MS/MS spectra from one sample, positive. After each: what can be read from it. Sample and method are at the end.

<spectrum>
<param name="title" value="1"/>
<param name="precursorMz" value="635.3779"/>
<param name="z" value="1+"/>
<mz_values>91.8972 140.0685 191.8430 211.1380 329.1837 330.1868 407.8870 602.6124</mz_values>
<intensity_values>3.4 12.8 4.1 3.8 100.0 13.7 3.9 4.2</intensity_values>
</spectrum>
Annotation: Ion formula C34H52N4NaO6+; adduct and structure open. Retention 246 s.
Fragment ions: 140.0685 C5H11NNaO2+

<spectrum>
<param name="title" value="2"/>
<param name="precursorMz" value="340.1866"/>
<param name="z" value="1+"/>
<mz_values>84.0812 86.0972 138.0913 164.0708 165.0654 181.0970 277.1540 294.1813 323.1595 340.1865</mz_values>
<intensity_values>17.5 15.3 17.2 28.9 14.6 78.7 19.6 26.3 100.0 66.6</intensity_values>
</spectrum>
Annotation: Best ion formula, uncertain: C16H26N3O5+. Retention 201 s.
Fragment ions: 84.0812 C5H10N+; 86.0972 C5H12N+; 138.0913 C8H12NO+; 164.0708 C9H10NO2+ loss of C7H16N2O3; 165.0654 C8H9N2O2+ loss of C8H17NO3; 181.0970 C9H13N2O2+ loss of C7H13NO3; 277.1540 C15H21N2O3+ loss of CH5NO2; 294.1813 C15H24N3O3+ loss of CH2O2; 323.1595 C16H23N2O5+ loss of NH3; 340.1865 precursor

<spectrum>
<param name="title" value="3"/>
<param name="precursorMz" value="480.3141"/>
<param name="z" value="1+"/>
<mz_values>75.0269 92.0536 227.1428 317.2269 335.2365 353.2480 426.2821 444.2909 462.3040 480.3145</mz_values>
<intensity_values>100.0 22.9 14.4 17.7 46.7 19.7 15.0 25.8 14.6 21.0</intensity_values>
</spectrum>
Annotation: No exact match. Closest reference: a known compound, CSCCNC1CCC2(C)C(C1)CC(O)C1C2CC(O)C2(C)C(C(C)CCC(=O)O)CCC12 ([M+H]+ 482.3299), shifted by -2.0157 (-H2). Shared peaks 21, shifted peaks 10. That gives C27H45NO4S ([M+H]+). The formula is firmer than the structure. Retention 289 s.
Fragment ions: 75.0269 C3H7S+; 92.0536 C3H10NS+; 227.1428 C16H19O+; 317.2269 C24H29+ loss of C3H17NO4S; 335.2365 C24H31O+ loss of C3H15NO3S; 353.2480 C24H33O2+ loss of C3H13NO2S; 462.3040 C27H44NO3S+ loss of H2O; 480.3145 precursor

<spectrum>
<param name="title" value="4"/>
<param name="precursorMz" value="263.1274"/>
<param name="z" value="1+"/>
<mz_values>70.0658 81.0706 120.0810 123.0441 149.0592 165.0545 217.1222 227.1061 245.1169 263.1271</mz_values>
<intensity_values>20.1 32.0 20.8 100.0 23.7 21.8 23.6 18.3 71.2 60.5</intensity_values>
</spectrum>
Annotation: Precursor ion composition C15H19O4+; no structure assigned. Retention 207 s.
Fragment ions: 81.0706 C6H9+ loss of C9H10O4; 123.0441 C7H7O2+ loss of C8H12O2; 149.0592 C9H9O2+ loss of C6H10O2; 165.0545 C9H9O3+ loss of C6H10O; 217.1222 C14H17O2+ loss of CH2O2; 227.1061 C15H15O2+ loss of 2 H2O; 245.1169 C15H17O3+ loss of H2O; 263.1271 precursor

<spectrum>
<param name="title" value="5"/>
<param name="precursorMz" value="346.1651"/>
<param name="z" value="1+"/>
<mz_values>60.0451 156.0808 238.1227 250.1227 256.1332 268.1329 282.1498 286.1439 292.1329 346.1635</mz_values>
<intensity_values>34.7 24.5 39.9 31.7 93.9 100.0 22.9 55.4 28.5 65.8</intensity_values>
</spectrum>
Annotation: Likely formula C19H23NO5 ([M+H]+, ion C19H24NO5+). Retention 226 s.
Fragment ions: 60.0451 C2H6NO+; 156.0808 C11H10N+ loss of C8H14O5; 238.1227 C16H16NO+ loss of C3H8O4; 250.1227 C17H16NO+ loss of C2H8O4; 256.1332 C16H18NO2+ loss of C3H6O3; 268.1329 C17H18NO2+ loss of C2H6O3; 282.1498 C18H20NO2+ loss of CH2O2 + H2O; 286.1439 C17H20NO3+ loss of C2H4O2; 292.1329 C19H18NO2+ loss of 3 H2O; 346.1635 precursor

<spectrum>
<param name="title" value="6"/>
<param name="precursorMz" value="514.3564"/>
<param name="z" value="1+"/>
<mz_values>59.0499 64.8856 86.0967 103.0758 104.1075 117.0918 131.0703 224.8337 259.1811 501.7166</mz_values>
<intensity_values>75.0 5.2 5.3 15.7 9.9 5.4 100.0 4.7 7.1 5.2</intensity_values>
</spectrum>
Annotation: Likely formula C24H48O10 ([M+NH4]+, ion C24H52NO10+). Retention 280 s.
Fragment ions: 59.0499 C3H7O+; 103.0758 C5H11O2+; 117.0918 C6H13O2+; 131.0703 C6H11O3+
Ranked candidates for C24H48O10 [M+NH4]+: CC(O)COC(C)COC(C)COC(C)COC(C)COC(C)COC(C)COC(C)C(=O)O (in silico), p=16%; CC(O)COC(C)COC(C)COC(C)C(=O)OC(C)COC(C)COC(C)COC(C)CO, p=8%; CC(O)COC(C)COC(C)COC(C)COC(C)COC(C)COC(C)COCCC(=O)O, p=4%; none of these, p=72%

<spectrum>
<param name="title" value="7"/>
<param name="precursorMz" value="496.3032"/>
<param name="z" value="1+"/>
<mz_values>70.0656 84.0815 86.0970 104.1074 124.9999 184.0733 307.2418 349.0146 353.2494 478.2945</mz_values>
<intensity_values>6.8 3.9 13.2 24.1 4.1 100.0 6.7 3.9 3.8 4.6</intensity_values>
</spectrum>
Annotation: [M+H]+ of PC 15:0, C23H46NO8P. Retention 228 s.
Fragment ions: 70.0656 C4H8N+; 86.0970 C5H12N+; 104.1074 C5H14NO+; 124.9999 C2H6O4P+; 184.0733 C5H15NO4P+; 478.2945 C23H45NO7P+ loss of H2O

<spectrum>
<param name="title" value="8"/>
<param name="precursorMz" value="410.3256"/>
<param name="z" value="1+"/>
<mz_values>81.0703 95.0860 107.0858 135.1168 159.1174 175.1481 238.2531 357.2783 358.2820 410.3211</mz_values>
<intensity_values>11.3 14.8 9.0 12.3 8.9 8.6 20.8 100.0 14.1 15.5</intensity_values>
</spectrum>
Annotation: Ion formula C24H44NO4+; adduct and structure open. Class: Steroids and steroid derivatives. Retention 345 s.
Fragment ions: 81.0703 C6H9+; 95.0860 C7H11+; 107.0858 C8H11+; 135.1168 C10H15+; 159.1174 C12H15+; 175.1481 C13H19+; 238.2531 C16H32N+ loss of C8H12O4; 357.2783 C24H37O2+ loss of 2 H2O + NH3

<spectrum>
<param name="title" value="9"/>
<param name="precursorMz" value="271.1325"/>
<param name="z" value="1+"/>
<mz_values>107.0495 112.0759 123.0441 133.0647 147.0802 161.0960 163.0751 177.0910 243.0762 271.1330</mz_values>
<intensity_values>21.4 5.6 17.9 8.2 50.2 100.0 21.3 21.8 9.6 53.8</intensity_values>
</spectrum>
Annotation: Ion formula C17H19O3+; adduct and structure open. Retention 210 s.
Fragment ions: 107.0495 C7H7O+ loss of C10H12O2; 123.0441 C7H7O2+ loss of C10H12O; 133.0647 C9H9O+ loss of C8H10O2; 147.0802 C10H11O+ loss of C7H8O2; 161.0960 C11H13O+ loss of C6H6O2; 163.0751 C10H11O2+ loss of C7H8O; 177.0910 C11H13O2+ loss of C6H6O; 271.1330 precursor

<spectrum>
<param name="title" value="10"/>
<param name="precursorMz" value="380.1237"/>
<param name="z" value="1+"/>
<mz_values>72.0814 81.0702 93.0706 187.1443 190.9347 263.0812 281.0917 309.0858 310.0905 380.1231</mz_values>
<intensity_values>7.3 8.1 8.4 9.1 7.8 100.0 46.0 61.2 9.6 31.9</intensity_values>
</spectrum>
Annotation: Likely formula C20H17N3O5 ([M+H]+, ion C20H18N3O5+). Retention 262 s.
Fragment ions: 72.0814 C4H10N+; 81.0702 C6H9+; 93.0706 C7H9+; 263.0812 C16H11N2O2+ loss of C4H7NO3; 281.0917 C16H13N2O3+ loss of C4H5NO2; 380.1231 precursor
Ranked candidates for C20H17N3O5 [M+H]+: CC(NC(=O)c1cc2c([nH]c3ccccc32)c(-c2ccc(CO)o2)n1)C(=O)O (in silico), p=20%; none of these, p=80%

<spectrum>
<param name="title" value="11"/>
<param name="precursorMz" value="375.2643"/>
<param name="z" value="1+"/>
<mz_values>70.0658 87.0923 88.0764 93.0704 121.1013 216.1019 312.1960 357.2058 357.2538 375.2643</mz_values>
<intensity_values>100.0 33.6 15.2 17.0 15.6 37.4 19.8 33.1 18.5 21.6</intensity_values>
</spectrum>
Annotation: Best ion formula, uncertain: C22H35N2O3+. Another ion of the same compound would help confirm this. Retention 254 s.
Fragment ions: 70.0658 C4H8N+; 87.0923 C4H11N2+; 88.0764 C4H10NO+; 93.0704 C7H9+; 121.1013 C9H13+; 216.1019 C13H14NO2+ loss of C9H21NO; 312.1960 C20H26NO2+ loss of C2H9NO; 357.2538 C22H33N2O2+ loss of H2O; 375.2643 precursor

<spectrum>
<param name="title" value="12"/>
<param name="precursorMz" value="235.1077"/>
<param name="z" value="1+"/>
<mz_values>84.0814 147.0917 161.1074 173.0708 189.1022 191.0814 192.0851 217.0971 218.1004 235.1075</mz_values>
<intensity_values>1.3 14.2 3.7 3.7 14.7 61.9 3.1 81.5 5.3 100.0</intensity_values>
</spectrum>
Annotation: Ion formula C12H15N2O3+; adduct and structure open. Retention 172 s.
Fragment ions: 147.0917 C9H11N2+ loss of C3H4O3; 161.1074 C10H13N2+ loss of C2H2O3; 173.0708 C10H9N2O+ loss of C2H6O2; 189.1022 C11H13N2O+ loss of CH2O2; 191.0814 C10H11N2O2+ loss of C2H4O; 217.0971 C12H13N2O2+ loss of H2O; 235.1075 precursor

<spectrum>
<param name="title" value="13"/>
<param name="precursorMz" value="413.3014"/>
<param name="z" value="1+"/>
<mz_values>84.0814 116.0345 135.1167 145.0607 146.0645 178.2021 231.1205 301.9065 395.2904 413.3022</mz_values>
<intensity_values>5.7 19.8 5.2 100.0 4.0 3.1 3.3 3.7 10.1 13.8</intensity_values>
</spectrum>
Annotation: Ion formula C22H41N2O5+; adduct and structure open. Another ion of the same compound would help confirm this. Retention 377 s.
Fragment ions: 84.0814 C5H10N+; 116.0345 C4H6NO3+; 135.1167 C10H15+; 145.0607 C5H9N2O3+; 395.2904 C22H39N2O4+ loss of H2O; 413.3022 precursor

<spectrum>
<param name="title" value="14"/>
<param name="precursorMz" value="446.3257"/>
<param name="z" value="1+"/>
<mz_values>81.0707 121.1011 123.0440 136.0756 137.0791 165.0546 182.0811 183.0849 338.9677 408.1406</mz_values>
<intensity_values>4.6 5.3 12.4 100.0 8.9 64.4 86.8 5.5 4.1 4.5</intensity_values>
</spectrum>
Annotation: Ion formula C27H44NO4+; adduct and structure open. Retention 384 s.
Fragment ions: 81.0707 C6H9+; 121.1011 C9H13+; 123.0440 C7H7O2+; 136.0756 C8H10NO+; 165.0546 C9H9O3+; 182.0811 C9H12NO3+

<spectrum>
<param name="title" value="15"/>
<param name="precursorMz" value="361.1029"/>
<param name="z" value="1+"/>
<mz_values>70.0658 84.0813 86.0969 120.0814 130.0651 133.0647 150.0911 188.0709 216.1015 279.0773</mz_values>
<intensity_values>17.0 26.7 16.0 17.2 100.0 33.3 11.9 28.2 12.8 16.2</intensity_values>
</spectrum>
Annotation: Formula only (level 4): C17H16N2O7, [M+H]+. Retention 192 s.
Fragment ions: 70.0658 C4H8N+; 84.0813 C5H10N+; 120.0814 C8H10N+; 130.0651 C9H8N+; 133.0647 C9H9O+; 150.0911 C9H12NO+; 188.0709 C11H10NO2+ loss of C6H7NO5; 216.1015 C13H14NO2+ loss of C4H3NO5; 279.0773 C16H11N2O3+ loss of CH6O4

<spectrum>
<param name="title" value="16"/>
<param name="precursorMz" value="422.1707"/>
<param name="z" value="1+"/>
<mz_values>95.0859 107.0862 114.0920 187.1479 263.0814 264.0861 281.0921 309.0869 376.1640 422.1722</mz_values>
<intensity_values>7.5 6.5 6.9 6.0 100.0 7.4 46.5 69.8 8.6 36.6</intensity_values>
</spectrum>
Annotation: Likely formula C23H23N3O5 ([M+H]+, ion C23H24N3O5+). Retention 312 s.
Fragment ions: 95.0859 C7H11+; 107.0862 C8H11+; 114.0920 C6H12NO+; 187.1479 C14H19+; 263.0814 C16H11N2O2+ loss of C7H13NO3; 281.0921 C16H13N2O3+ loss of C7H11NO2; 309.0869 C17H13N2O4+ loss of C6H11NO; 422.1722 precursor

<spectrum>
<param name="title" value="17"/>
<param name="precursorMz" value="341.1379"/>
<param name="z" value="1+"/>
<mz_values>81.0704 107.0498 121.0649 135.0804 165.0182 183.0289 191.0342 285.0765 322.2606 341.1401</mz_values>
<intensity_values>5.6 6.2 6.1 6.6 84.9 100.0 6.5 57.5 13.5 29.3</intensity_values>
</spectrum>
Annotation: C20H20O5, [M+H]+: 8-Prenylnaringenin or an isomer (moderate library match). CC(C)=CCc1c(O)cc(O)c2c1OC(c1ccc(O)cc1)CC2=O Alternative with the same formula: 6-Prenylnaringenin (CC(C)=CCc1c(O)cc2c(c1O)C(=O)CC(c1ccc(O)cc1)O2). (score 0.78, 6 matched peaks). Retention 319 s.
Fragment ions: 107.0498 C7H7O+; 121.0649 C8H9O+; 165.0182 C8H5O4+ loss of C12H16O; 183.0289 C8H7O5+ loss of C12H14; 191.0342 C10H7O4+ loss of C10H14O; 285.0765 C16H13O5+ loss of C4H8; 341.1401 precursor

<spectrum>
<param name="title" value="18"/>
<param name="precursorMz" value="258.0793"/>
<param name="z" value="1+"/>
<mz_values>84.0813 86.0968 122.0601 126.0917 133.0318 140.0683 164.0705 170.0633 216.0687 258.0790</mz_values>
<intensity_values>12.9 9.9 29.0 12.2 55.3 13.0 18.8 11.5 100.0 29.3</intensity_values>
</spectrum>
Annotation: Formula only (level 4): C11H15NO4S, [M+H]+. Retention 187 s.
Fragment ions: 84.0813 C5H10N+ loss of C6H6O4S; 86.0968 C5H12N+ loss of C6H4O4S; 122.0601 C7H8NO+ loss of C4H8O3S; 126.0917 C7H12NO+ loss of C4H4O3S; 133.0318 C5H9O2S+ loss of C6H7NO2; 164.0705 C9H10NO2+ loss of C2H6O2S; 170.0633 C8H12NOS+ loss of C3H4O3; 216.0687 C9H14NO3S+ loss of C2H2O; 258.0790 precursor

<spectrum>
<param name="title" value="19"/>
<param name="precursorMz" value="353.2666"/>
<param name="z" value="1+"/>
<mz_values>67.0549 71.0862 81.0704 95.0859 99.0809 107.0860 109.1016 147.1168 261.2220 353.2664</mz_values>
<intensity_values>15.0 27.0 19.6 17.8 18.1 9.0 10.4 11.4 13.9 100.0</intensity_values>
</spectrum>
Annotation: C21H37O4+ fits the precursor and fragments; [M+H]+ of C21H36O4. Structure not assigned. Retention 381 s.
Fragment ions: 67.0549 C5H7+; 71.0862 C5H11+; 81.0704 C6H9+; 95.0859 C7H11+; 99.0809 C6H11O+; 107.0860 C8H11+; 109.1016 C8H13+; 147.1168 C11H15+; 261.2220 C18H29O+ loss of C3H8O3; 353.2664 precursor

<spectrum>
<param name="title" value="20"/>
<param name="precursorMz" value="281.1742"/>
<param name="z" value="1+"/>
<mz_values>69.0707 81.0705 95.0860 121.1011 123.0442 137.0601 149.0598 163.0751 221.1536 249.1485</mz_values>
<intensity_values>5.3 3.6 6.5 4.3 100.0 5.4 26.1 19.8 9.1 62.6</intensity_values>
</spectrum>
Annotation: Likely formula C16H24O4 ([M+H]+, ion C16H25O4+). Retention 314 s.
Fragment ions: 69.0707 C5H9+; 95.0860 C7H11+ loss of C9H14O4; 121.1011 C9H13+ loss of C7H12O4; 123.0442 C7H7O2+ loss of C9H18O2; 137.0601 C8H9O2+ loss of C8H16O2; 149.0598 C9H9O2+ loss of C7H16O2; 163.0751 C10H11O2+ loss of C6H14O2; 221.1536 C14H21O2+ loss of C2H4O2; 249.1485 C15H21O3+ loss of CH4O

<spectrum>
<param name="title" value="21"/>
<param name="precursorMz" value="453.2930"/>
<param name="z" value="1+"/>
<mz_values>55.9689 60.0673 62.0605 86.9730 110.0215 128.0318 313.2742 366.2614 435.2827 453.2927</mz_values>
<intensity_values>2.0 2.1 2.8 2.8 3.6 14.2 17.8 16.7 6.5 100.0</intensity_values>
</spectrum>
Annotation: Likely formula C22H42N2O6 ([M+Na]+, ion C22H42N2NaO6+). Retention 378 s.
Fragment ions: 62.0605 C2H8NO+; 110.0215 C3H5NNaO2+; 128.0318 C3H7NNaO3+; 313.2742 C19H37O3+ loss of C3H5N2NaO3; 366.2614 C19H37NNaO4+ loss of C3H5NO2; 435.2827 C22H40N2NaO5+ loss of H2O; 453.2927 precursor
Ranked candidates for C22H42N2O6 [M+Na]+: N-3-hydroxy-13-methyl-hexadecanoyl glycyl-serine, CC(C)CCCCCCCCCCCC(O)CC(=O)NCC(=O)NC(CO)C(=O)O, p=10%; CCCCCCCCCCCCCCCC(=O)NC(CO)C(=O)NC(CO)C(=O)O (in silico), p=4%; none of these, p=86%

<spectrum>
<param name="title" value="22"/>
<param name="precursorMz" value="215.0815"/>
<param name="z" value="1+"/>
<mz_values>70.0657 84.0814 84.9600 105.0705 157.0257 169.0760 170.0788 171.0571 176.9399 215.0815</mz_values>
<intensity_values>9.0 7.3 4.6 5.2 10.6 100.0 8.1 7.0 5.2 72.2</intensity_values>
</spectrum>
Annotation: Best ion formula, uncertain: C12H11N2O2+. Retention 221 s.
Fragment ions: 105.0705 C8H9+ loss of C4H2N2O2; 169.0760 C11H9N2+ loss of CH2O2; 215.0815 precursor
Ranked candidates for C12H10N2O2 [M+H]+: 4,9-dihydro-3H-pyrido[3,4-b]indole-3-carboxylic acid, O=C(O)C1Cc2c([nH]c3ccccc23)C=N1, p=26%; none of these, p=74%

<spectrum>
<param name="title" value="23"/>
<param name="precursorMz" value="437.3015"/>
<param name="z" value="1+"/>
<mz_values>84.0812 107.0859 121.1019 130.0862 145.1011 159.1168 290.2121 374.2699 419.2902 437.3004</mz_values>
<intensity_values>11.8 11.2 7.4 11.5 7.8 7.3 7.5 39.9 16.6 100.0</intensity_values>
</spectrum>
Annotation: C24H41N2O5+ fits the precursor and fragments; [M+H]+ of C24H40N2O5. Structure not assigned. Retention 278 s.
Fragment ions: 84.0812 C5H10N+; 107.0859 C8H11+; 121.1019 C9H13+; 130.0862 C6H12NO2+; 145.1011 C11H13+; 159.1168 C12H15+; 290.2121 C18H28NO2+ loss of C6H13NO3; 374.2699 C23H36NO3+ loss of CH5NO2; 419.2902 C24H39N2O4+ loss of H2O; 437.3004 precursor

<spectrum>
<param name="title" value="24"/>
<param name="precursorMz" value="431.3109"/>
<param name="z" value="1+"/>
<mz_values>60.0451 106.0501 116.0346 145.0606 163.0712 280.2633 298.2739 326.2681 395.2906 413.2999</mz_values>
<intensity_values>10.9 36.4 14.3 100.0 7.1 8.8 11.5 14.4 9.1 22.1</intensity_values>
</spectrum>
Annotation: Likely formula C22H42N2O6 ([M+H]+, ion C22H43N2O6+). Retention 377 s.
Fragment ions: 60.0451 C2H6NO+; 106.0501 C3H8NO3+; 116.0346 C4H6NO3+; 145.0606 C5H9N2O3+; 163.0712 C5H11N2O4+; 280.2633 C18H34NO+ loss of C4H9NO5; 298.2739 C18H36NO2+ loss of C4H7NO4; 326.2681 C19H36NO3+ loss of C3H7NO3; 395.2906 C22H39N2O4+ loss of 2 H2O; 413.2999 C22H41N2O5+ loss of H2O
Ranked candidates for C22H42N2O6 [M+H]+: N-3-hydroxy-13-methyl-hexadecanoyl glycyl-serine, CC(C)CCCCCCCCCCCC(O)CC(=O)NCC(=O)NC(CO)C(=O)O, p=30%; CCCCCCCCCCCCCCC(O)CC(=O)NCC(=O)NC(CO)C(=O)O (in silico), p=3%; CCCC(C)CCCCCCCCCC(O)CC(=O)NCC(=O)NC(CO)C(=O)O, p=3%; none of these, p=64%

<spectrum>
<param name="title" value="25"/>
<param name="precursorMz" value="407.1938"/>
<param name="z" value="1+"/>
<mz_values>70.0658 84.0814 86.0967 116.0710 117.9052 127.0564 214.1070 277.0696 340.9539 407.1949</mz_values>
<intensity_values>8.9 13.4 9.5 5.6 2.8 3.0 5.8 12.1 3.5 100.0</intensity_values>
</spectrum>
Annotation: Likely formula C22H28N2O4 ([M+Na]+, ion C22H28N2NaO4+). Another ion of the same compound would help confirm this. Retention 197 s.
Fragment ions: 70.0658 C4H8N+; 84.0814 C5H10N+; 86.0967 C5H12N+; 116.0710 C5H10NO2+; 214.1070 C10H16NO4+ loss of C12H12NNa; 407.1949 precursor

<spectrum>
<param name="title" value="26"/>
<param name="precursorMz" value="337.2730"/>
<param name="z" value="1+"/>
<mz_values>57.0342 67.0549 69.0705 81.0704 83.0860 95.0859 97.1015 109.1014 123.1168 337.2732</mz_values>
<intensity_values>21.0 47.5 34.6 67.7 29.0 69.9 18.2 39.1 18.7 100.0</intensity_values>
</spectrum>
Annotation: Ion formula C21H37O3+; adduct and structure open. Retention 439 s.
Fragment ions: 57.0342 C3H5O+; 67.0549 C5H7+; 69.0705 C5H9+; 81.0704 C6H9+; 83.0860 C6H11+; 95.0859 C7H11+; 97.1015 C7H13+; 109.1014 C8H13+; 123.1168 C9H15+; 337.2732 precursor

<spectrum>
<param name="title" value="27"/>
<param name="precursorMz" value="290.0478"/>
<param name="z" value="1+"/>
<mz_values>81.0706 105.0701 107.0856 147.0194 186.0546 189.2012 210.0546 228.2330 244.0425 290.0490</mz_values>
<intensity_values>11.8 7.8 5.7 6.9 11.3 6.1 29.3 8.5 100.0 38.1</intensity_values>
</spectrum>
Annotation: Best ion formula, uncertain: C14H12NO4S+. Retention 260 s.
Fragment ions: 105.0701 C8H9+ loss of C6H3NO4S; 186.0546 C11H8NO2+ loss of C3H4O2S; 210.0546 C13H8NO2+ loss of CH4O2S; 244.0425 C13H10NO2S+ loss of CH2O2; 290.0490 precursor

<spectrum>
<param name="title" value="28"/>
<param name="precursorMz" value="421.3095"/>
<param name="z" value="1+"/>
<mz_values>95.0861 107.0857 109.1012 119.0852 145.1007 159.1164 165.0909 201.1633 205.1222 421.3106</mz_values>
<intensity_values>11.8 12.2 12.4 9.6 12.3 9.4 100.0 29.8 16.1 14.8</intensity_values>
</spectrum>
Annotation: Ion formula C29H41O2+; adduct and structure open. Retention 441 s.
Fragment ions: 95.0861 C7H11+; 107.0857 C8H11+; 109.1012 C8H13+; 119.0852 C9H11+; 145.1007 C11H13+; 159.1164 C12H15+; 165.0909 C10H13O2+; 201.1633 C15H21+; 205.1222 C13H17O2+; 421.3106 precursor

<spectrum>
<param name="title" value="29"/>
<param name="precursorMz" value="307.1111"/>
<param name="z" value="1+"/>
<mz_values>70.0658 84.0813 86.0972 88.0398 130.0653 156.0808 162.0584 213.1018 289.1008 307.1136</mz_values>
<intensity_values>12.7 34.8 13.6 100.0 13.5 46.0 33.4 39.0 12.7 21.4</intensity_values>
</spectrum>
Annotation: Best ion formula, uncertain: C15H19N2O3S+. Retention 174 s.
Fragment ions: 70.0658 C4H8N+; 84.0813 C5H10N+; 86.0972 C5H12N+; 88.0398 C3H6NO2+; 130.0653 C9H8N+ loss of C6H11NO3S; 156.0808 C11H10N+ loss of C4H9NO3S; 162.0584 C6H12NO2S+ loss of C9H7NO; 213.1018 C13H13N2O+ loss of C2H6O2S; 289.1008 C15H17N2O2S+ loss of H2O; 307.1136 precursor

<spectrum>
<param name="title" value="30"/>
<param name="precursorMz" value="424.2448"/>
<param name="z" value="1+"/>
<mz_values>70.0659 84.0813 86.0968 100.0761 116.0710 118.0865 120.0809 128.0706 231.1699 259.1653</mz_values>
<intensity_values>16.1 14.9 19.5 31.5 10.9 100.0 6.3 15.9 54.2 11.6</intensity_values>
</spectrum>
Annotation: Likely formula C21H33N3O6 ([M+H]+, ion C21H34N3O6+). Retention 173 s.
Fragment ions: 70.0659 C4H8N+; 84.0813 C5H10N+; 86.0968 C5H12N+; 100.0761 C5H10NO+; 116.0710 C5H10NO2+; 118.0865 C5H12NO2+; 120.0809 C8H10N+; 128.0706 C6H10NO2+; 231.1699 C11H23N2O3+ loss of C10H11NO3; 259.1653 C12H23N2O4+ loss of C9H11NO2

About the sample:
Sample origin: Rattus norvegicus
Instrument: Q Exactive
Strain: Sprague Dawley
Method: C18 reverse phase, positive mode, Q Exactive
Material: feces
Time: time point 1
Treatment: control diet
Latitude and longitude as deposited: 42.06 N, 87.67 W
Extract: methanol-water methanol-water (1:1)
Title: ONR Primary - Stool and Plasma
Repository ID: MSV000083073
